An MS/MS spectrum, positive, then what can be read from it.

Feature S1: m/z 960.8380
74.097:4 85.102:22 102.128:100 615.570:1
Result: Composition C63H110NO5+; not identified further. Another ion of the same compound would help confirm this. tR 16.4 min. Collision energy 40.
Peaks:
  74.097 = C4H12N+
  85.102 = C6H13+
  102.128 = C6H16N+

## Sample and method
Sample origin: Mus musculus
MS platform: Thermo Q Exactive Plus Orbitrap
Material: heart
Method: positive ion mode, reversed phase C18
Treatment: sham surgery (control)
Genotype: Fgf21 floxed control (wild type)
Time: 3 days post-surgery
Sample: surgery: Sham
Project: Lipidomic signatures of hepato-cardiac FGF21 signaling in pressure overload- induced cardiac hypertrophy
